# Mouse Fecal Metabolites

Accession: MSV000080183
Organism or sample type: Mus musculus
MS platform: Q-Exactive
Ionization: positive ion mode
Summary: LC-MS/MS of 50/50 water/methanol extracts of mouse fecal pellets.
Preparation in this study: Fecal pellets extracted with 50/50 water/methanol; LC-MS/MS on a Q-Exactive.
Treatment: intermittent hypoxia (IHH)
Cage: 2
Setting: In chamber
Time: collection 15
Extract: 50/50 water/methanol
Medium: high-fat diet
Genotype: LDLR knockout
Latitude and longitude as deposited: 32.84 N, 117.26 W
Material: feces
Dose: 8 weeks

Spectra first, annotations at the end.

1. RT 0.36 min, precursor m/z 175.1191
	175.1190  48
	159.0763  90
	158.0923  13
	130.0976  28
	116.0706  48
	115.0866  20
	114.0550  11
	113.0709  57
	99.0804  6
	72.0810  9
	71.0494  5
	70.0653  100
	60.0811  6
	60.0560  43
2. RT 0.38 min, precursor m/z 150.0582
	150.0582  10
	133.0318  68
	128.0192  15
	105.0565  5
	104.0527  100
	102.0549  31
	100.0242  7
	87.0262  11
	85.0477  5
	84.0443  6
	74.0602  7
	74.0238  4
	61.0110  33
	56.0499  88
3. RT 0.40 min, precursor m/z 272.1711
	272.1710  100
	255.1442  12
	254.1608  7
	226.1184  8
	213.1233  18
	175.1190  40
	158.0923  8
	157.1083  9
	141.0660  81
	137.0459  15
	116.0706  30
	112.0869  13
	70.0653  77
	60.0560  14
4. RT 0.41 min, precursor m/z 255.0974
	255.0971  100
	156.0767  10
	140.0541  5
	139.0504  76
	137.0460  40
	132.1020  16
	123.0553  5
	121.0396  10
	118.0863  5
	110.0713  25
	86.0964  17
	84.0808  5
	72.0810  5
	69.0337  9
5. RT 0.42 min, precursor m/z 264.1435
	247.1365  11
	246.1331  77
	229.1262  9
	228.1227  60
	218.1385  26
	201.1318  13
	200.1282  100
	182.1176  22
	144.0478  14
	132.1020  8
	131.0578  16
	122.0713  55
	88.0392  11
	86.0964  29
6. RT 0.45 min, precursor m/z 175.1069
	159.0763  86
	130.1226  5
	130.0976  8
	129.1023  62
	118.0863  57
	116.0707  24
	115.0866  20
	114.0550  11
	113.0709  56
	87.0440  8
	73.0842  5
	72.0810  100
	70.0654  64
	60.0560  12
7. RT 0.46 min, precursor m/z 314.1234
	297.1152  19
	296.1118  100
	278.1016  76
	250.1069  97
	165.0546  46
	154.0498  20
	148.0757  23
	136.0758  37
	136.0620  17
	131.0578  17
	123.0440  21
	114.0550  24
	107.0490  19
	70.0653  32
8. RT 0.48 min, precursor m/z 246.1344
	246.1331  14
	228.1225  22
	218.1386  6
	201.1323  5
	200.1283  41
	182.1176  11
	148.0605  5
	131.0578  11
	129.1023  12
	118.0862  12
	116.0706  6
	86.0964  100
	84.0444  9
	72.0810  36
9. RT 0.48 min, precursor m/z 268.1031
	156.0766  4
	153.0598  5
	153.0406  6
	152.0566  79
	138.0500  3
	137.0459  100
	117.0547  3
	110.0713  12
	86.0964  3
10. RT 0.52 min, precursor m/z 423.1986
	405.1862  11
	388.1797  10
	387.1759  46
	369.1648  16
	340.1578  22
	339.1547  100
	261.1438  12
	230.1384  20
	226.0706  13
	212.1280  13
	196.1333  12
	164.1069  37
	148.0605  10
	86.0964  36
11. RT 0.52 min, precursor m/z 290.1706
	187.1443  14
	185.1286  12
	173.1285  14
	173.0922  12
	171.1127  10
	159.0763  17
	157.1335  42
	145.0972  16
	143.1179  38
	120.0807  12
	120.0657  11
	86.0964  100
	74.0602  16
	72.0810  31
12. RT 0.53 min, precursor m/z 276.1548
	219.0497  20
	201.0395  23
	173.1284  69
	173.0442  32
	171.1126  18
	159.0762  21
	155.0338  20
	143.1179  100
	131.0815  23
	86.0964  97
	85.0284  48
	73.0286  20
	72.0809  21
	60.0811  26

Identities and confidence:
1 (175.1191): The ion is C6H15N4O2+. Likely class: Carboxylic acids and derivatives. Possibly formed in the source. (p = 1.00).
Assigned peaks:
  175.1190: C6H15N4O2+ (precursor)
  158.0923: C6H12N3O2+ (loss of NH3)
  130.0976: C5H12N3O+ (loss of CH3NO)
  116.0706: C5H10NO2+ (loss of CH5N3)
  115.0866: C5H11N2O+ (loss of CH4N2O)
  114.0550: C5H8NO2+ (loss of CH7N3)
  113.0709: C5H9N2O+ (loss of CH6N2O)
  72.0810: C4H10N+ (loss of C2H5N3O2)
  71.0494: C4H7O+ (loss of C2H8N4O)
  70.0653: C4H8N+ (loss of C2H7N3O2)
  60.0811: C3H10N+ (loss of C3H5N3O2)
2 (150.0582): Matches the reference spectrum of Methionine. Formula C5H11NO2S, ion [M+H]+, structure CSCCC(N)C(=O)O. (Organic acids and derivatives > Carboxylic acids and derivatives).
Assigned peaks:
  150.0582: C5H12NO2S+ (precursor)
  133.0318: C5H9O2S+ (loss of NH3)
  104.0527: C4H10NS+ (loss of CH2O2)
  102.0549: C4H8NO2+ (loss of CH4S)
  87.0262: C4H7S+ (loss of CH5NO2)
  84.0443: C4H6NO+ (loss of CH6OS)
  74.0602: C3H8NO+ (loss of C2H4OS)
  74.0238: C2H4NO2+ (loss of C3H8S)
  61.0110: C2H5S+ (loss of C3H7NO2)
  56.0499: C3H6N+ (loss of C2H6O2S)
3 (272.1711): [M+H]+ of Prolylarginine (C11H21N5O3); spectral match. N=C(N)NCCCC(NC(=O)C1CCCN1)C(=O)O. Class: Carboxylic acids and derivatives.
Assigned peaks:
  272.1710: C11H22N5O3+ (precursor)
  255.1442: C11H19N4O3+ (loss of NH3)
  254.1608: C11H20N5O2+ (loss of H2O)
  226.1184: C10H16N3O3+ (loss of CH6N2)
  213.1233: C10H17N2O3+ (*CCCC(NC(=O)C1CCCN1)C(=O)O)
  175.1190: C6H15N4O2+ (*NC(CCCNC(=N)N)C(=O)O)
  158.0923: C6H12N3O2+ (*C(CCCNC(=N)N)C(=O)O)
  157.1083: C6H13N4O+ (loss of C5H9NO2)
  141.0660: C6H9N2O2+ (loss of C5H13N3O)
  116.0706: C5H10NO2+ (loss of C6H12N4O)
  112.0869: C5H10N3+ (loss of C6H12N2O3)
  70.0653: C4H8N+ pyrrolinium (proline/pyrrolidine immonium)
4 (255.0974): The ion is C11H15N2O5+.
Assigned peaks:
  255.0971: C11H15N2O5+ (precursor)
  139.0504: C6H7N2O2+ (loss of C5H8O3)
  137.0460: C7H7NO2+•
  123.0553: C6H7N2O+ (loss of C5H8O4)
  121.0396: C6H5N2O+ (loss of C5H10O4)
  118.0863: C5H12NO2+ (loss of C6H3NO3)
  86.0964: C5H12N+ (loss of C6H3NO5)
  84.0808: C5H10N+ (loss of C6H5NO5)
  72.0810: C4H10N+ (loss of C7H5NO5)
  69.0337: C4H5O+ (loss of C7H10N2O4)
5 (264.1435): Ion C11H22NO6+, likely [M+H]+ of C11H21NO6; structure open. Likely class: Carboxylic acids and derivatives.
Assigned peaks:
  246.1331: C11H20NO5+ (loss of H2O)
  228.1227: C11H18NO4+ (loss of 2 H2O)
  218.1385: C10H20NO4+ (loss of CH2O2)
  200.1282: C10H18NO3+ (loss of CH2O2 + H2O)
  182.1176: C10H16NO2+ (loss of CH6O4)
  132.1020: C6H14NO2+ (loss of C5H8O4)
  88.0392: C3H6NO2+ (loss of C8H16O4)
  86.0964: C5H12N+ (loss of C6H10O6)
Possible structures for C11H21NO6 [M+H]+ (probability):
  0.19 CC(C)CC(NCC(=O)C(O)C(O)CO)C(=O)O
  0.06 CC(C)CC(NCC1(O)OCC(O)C1O)C(=O)O (in silico)
  0.75 other
6 (175.1069): [M+H]+ of C7H14N2O3. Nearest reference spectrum Gly-Val, CC(C)C(NC(=O)CN)C(=O)O; the fit is partial, so an isomer is as likely. (Carboxylic acids and derivatives).
Assigned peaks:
  159.0763: C6H11N2O3+ (loss of CH4)
  129.1023: C6H13N2O+ (loss of CH2O2)
  118.0863: C5H12NO2+ (loss of C2H3NO)
  116.0707: C5H10NO2+ (loss of C2H5NO)
  115.0866: C5H11N2O+ (loss of C2H4O2)
  114.0550: C5H8NO2+ (loss of C2H7NO)
  113.0709: C5H9N2O+ (loss of C2H6O2)
  87.0440: C4H7O2+ (loss of C3H8N2O)
  72.0810: C4H10N+ (loss of C3H5NO3)
  70.0654: C4H8N+ (loss of C3H7NO3)
7 (314.1234): Ion C14H20NO7+, likely [M+H]+ of C14H19NO7; structure open. Likely class: Carboxylic acids and derivatives.
Assigned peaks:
  296.1118: C14H18NO6+ (loss of H2O)
  278.1016: C14H16NO5+ (loss of 2 H2O)
  250.1069: C13H16NO4+ (loss of CH2O2 + H2O)
  165.0546: C9H9O3+ (loss of C5H11NO4)
  154.0498: C7H8NO3+ (loss of C7H12O4)
  148.0757: C9H10NO+ (loss of C5H10O6)
  136.0758: C8H10NO+ (loss of C6H10O6)
  123.0440: C7H7O2+ (loss of C7H13NO5)
  114.0550: C5H8NO2+
  107.0490: C7H7O+
  70.0653: C4H8N+
Possible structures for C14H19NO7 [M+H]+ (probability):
  0.13 O=C(O)C(Cc1ccc(O)cc1)NCC1(O)OCC(O)C1O (in silico)
  0.06 O=C(O)C(Cc1ccc(O)cc1)NCC(=O)C(O)C(O)CO (in silico)
  0.81 other
8 (246.1344): The ion is C11H20NO5+. Likely class: Carboxylic acids and derivatives. (p = 0.95).
Assigned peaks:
  246.1331: C11H20NO5+ (precursor)
  228.1225: C11H18NO4+ (loss of H2O)
  218.1386: C10H20NO4+ (loss of CO)
  200.1283: C10H18NO3+ (loss of CH2O2)
  182.1176: C10H16NO2+ (loss of CH2O2 + H2O)
  148.0605: C5H10NO4+ (loss of C6H10O)
  118.0862: C5H12NO2+ (loss of C6H8O3)
  116.0706: C5H10NO2+ (loss of C6H10O3)
  86.0964: C5H12N+ (loss of C6H8O5)
  84.0444: C4H6NO+ (loss of C7H14O4)
  72.0810: C4H10N+ (loss of C7H10O5)
9 (268.1031): Ion C10H14N5O4+, likely [M+H]+ of C10H13N5O4; structure open. Likely class: Purine nucleosides. (p = 0.98).
Assigned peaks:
  153.0406: C5H5N4O2+ (loss of C5H9NO2)
  152.0566: C5H6N5O+ (loss of C5H8O3)
  137.0459: C5H5N4O+ (loss of C5H9NO3)
  110.0713: C5H8N3+ (loss of C5H6N2O4)
Possible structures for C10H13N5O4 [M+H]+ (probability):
  0.14 2'-Deoxyguanosine, N=c1nc(O)c2ncn(C3CC(O)C(CO)O3)c2[nH]1
  0.86 other
10 (423.1986): Ion C17H31N2O10+, likely [M+H]+ of C17H30N2O10; structure open. Likely class: Carboxylic acids and derivatives.
Assigned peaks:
  405.1862: C17H29N2O9+ (loss of H2O)
  387.1759: C17H27N2O8+ (loss of 2 H2O)
  369.1648: C17H25N2O7+ (loss of 3 H2O)
  339.1547: C16H23N2O6+ (loss of CH8O4)
  261.1438: C11H21N2O5+ (loss of C6H10O5)
  230.1384: C11H20NO4+ (loss of C6H11NO6)
  226.0706: C10H12NO5+ (loss of C7H19NO5)
  212.1280: C11H18NO3+
  196.1333: C11H18NO2+
  164.1069: C10H14NO+
  148.0605: C5H10NO4+
  86.0964: C5H12N+
Possible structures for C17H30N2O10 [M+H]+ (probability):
  0.14 N-Fructosyl isoleucylglutamate, CCC(C)C(NCC1(O)OCC(O)C(O)C1O)C(=O)NC(CCC(=O)O)C(=O)O
  0.10 CC(C)CC(NCC(=O)C(O)C(O)C(O)CO)C(=O)NC(CCC(=O)O)C(=O)O (in silico)
  0.76 other
11 (290.1706): Ion C12H24N3O5+, likely [M+H]+ of C12H23N3O5; structure open. (p = 0.99).
Assigned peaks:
  187.1443: C9H19N2O2+ (loss of C3H5NO3)
  185.1286: C9H17N2O2+ (loss of C3H7NO3)
  173.1285: C8H17N2O2+ (loss of C4H7NO3)
  173.0922: C7H13N2O3+ (loss of C5H11NO2)
  171.1127: C8H15N2O2+ (loss of C4H9NO3)
  159.0763: C6H11N2O3+ (loss of C6H13NO2)
  157.1335: C8H17N2O+ (loss of C4H7NO4)
  145.0972: C6H13N2O2+ (loss of C6H11NO3)
  143.1179: C7H15N2O+ (loss of C5H9NO4)
  120.0807: C8H10N+ (loss of C4H14N2O5)
  120.0657: C4H10NO3+ (loss of C8H14N2O2)
  86.0964: C5H12N+
  74.0602: C3H8NO+
  72.0810: C4H10N+
Possible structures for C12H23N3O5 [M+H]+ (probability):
  0.15 Leu-Ala-Ser, CC(C)CC(N)C(=O)NC(C)C(=O)NC(CO)C(=O)O
  0.85 other
12 (276.1548): Ion C11H22N3O5+, likely [M+H]+ of C11H21N3O5; structure open.
Assigned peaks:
  173.1284: C8H17N2O2+ (loss of C3H5NO3)
  173.0442: C7H9O5+ (loss of C4H13N3)
  171.1126: C8H15N2O2+ (loss of C3H7NO3)
  159.0762: C6H11N2O3+ (loss of C5H11NO2)
  143.1179: C7H15N2O+ (loss of C4H7NO4)
  131.0815: C5H11N2O2+ (loss of C6H11NO3)
  86.0964: C5H12N+ (loss of C6H10N2O5)
  85.0284: C4H5O2+ (loss of C7H17N3O3)
  73.0286: C3H5O2+
  72.0809: C4H10N+
  60.0811: C3H10N+
Possible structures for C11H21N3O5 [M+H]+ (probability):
  0.08 Gly-Ile-Ser, CCC(C)C(NC(=O)CN)C(=O)NC(CO)C(=O)O
  0.04 Gly-Leu-Ser, CC(C)CC(NC(=O)CN)C(=O)NC(CO)C(=O)O
  0.88 other
